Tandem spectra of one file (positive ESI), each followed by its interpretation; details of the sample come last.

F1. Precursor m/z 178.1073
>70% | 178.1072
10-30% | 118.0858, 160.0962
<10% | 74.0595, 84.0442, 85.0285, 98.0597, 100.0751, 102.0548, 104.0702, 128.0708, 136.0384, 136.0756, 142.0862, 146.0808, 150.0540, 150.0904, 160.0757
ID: Composition C7H16NO4+; not identified further. Confidence 1.00. Retention time: 0.6 min.
Peak assignments: m/z 74.0595 C3H8NO+; m/z 84.0442 C4H6NO+ loss of C3H10O3; m/z 85.0285 C4H5O2+ loss of C3H11NO2; m/z 98.0597 C5H8NO+ loss of C2H8O3; m/z 100.0751 C5H10NO+ loss of C2H6O3; m/z 102.0548 C4H8NO2+ loss of C3H8O2; m/z 104.0702 C4H10NO2+ loss of C3H6O2; m/z 118.0858 C5H12NO2+ loss of C2H4O2; m/z 128.0708 C6H10NO2+ loss of CH6O2; m/z 142.0862 C7H12NO2+ loss of 2 H2O; m/z 146.0808 C6H12NO3+ loss of CH4O; m/z 160.0962 C7H14NO3+ loss of H2O; m/z 178.1072 C7H16NO4+ precursor

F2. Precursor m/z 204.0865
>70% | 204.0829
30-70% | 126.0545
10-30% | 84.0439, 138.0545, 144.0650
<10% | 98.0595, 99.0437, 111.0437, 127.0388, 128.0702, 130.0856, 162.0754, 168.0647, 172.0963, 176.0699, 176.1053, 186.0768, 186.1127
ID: Composition C8H14NO5+; not identified further. Class: Organooxygen compounds. Confidence 1.00. Retention time: 0.6 min.
Peak assignments: m/z 84.0439 C4H6NO+; m/z 98.0595 C5H8NO+; m/z 111.0437 C6H7O2+ loss of C2H7NO3; m/z 126.0545 C6H8NO2+ loss of C2H6O3; m/z 127.0388 C6H7O3+ loss of C2H7NO2; m/z 128.0702 C6H10NO2+ loss of C2H4O3; m/z 130.0856 C6H12NO2+ loss of C2H2O3; m/z 138.0545 C7H8NO2+ loss of CH6O3; m/z 144.0650 C6H10NO3+ loss of C2H4O2; m/z 162.0754 C6H12NO4+ loss of C2H2O; m/z 168.0647 C8H10NO3+ loss of 2 H2O

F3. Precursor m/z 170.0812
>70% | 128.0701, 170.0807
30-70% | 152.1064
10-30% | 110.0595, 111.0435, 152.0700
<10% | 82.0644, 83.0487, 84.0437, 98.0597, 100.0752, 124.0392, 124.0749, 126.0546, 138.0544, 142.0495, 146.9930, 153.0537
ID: Composition C8H12NO3+; not identified further. Confidence 1.00. Retention time: 0.8 min.
Peak assignments: m/z 82.0644 C5H8N+ loss of C3H4O3; m/z 83.0487 C5H7O+ loss of C3H5NO2; m/z 84.0437 C4H6NO+ loss of C4H6O2; m/z 100.0752 C5H10NO+ loss of C3H2O2; m/z 110.0595 C6H8NO+ loss of C2H4O2; m/z 111.0435 C6H7O2+ loss of C2H5NO; m/z 124.0392 C6H6NO2+ loss of C2H6O; m/z 124.0749 C7H10NO+ loss of CH2O2; m/z 128.0701 C6H10NO2+ loss of C2H2O; m/z 138.0544 C7H8NO2+ loss of CH4O; m/z 142.0495 C6H8NO3+ loss of C2H4; m/z 152.0700 C8H10NO2+ loss of H2O; m/z 170.0807 C8H12NO3+ precursor

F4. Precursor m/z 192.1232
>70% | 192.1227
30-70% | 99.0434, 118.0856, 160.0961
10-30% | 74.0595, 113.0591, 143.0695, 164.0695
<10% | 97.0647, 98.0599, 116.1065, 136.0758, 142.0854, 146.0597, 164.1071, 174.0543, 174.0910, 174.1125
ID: Composition C8H18NO4+; not identified further. Confidence 0.98. Retention time: 0.9 min.
Peak assignments: m/z 74.0595 C3H8NO+; m/z 97.0647 C6H9O+ loss of C2H9NO3; m/z 98.0599 C5H8NO+ loss of C3H10O3; m/z 99.0434 C5H7O2+ loss of C3H11NO2; m/z 113.0591 C6H9O2+ loss of C2H9NO2; m/z 116.1065 C6H14NO+ loss of C2H4O3; m/z 118.0856 C5H12NO2+ loss of C3H6O2; m/z 142.0854 C7H12NO2+ loss of CH6O2; m/z 143.0695 C7H11O3+ loss of CH7NO; m/z 160.0961 C7H14NO3+ loss of CH4O; m/z 174.1125 C8H16NO3+ loss of H2O; m/z 192.1227 C8H18NO4+ precursor

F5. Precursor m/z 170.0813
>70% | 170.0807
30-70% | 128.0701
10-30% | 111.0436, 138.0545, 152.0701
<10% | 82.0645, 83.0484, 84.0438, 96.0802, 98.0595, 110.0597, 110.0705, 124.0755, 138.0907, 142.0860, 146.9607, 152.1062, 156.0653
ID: Composition C8H12NO3+; not identified further. Confidence 1.00. Retention time: 1.4 min.
Peak assignments: m/z 82.0645 C5H8N+ loss of C3H4O3; m/z 83.0484 C5H7O+ loss of C3H5NO2; m/z 84.0438 C4H6NO+ loss of C4H6O2; m/z 96.0802 C6H10N+ loss of C2H2O3; m/z 98.0595 C5H8NO+ loss of C3H4O2; m/z 110.0597 C6H8NO+ loss of C2H4O2; m/z 111.0436 C6H7O2+ loss of C2H5NO; m/z 124.0755 C7H10NO+ loss of CH2O2; m/z 128.0701 C6H10NO2+ loss of C2H2O; m/z 138.0545 C7H8NO2+ loss of CH4O; m/z 142.0860 C7H12NO2+ loss of CO; m/z 152.0701 C8H10NO2+ loss of H2O; m/z 156.0653 C7H10NO3+ loss of CH2; m/z 170.0807 C8H12NO3+ precursor

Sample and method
Source given for the study: environmental samples
Mass spectrometer: LTQ Orbitrap Elite
Extract: PPL solid-phase extraction
Latitude and longitude as deposited: 32.54 N, 117.13 W
Material: seawater or river water
Setting: surf zone
Site: Border Field
Method: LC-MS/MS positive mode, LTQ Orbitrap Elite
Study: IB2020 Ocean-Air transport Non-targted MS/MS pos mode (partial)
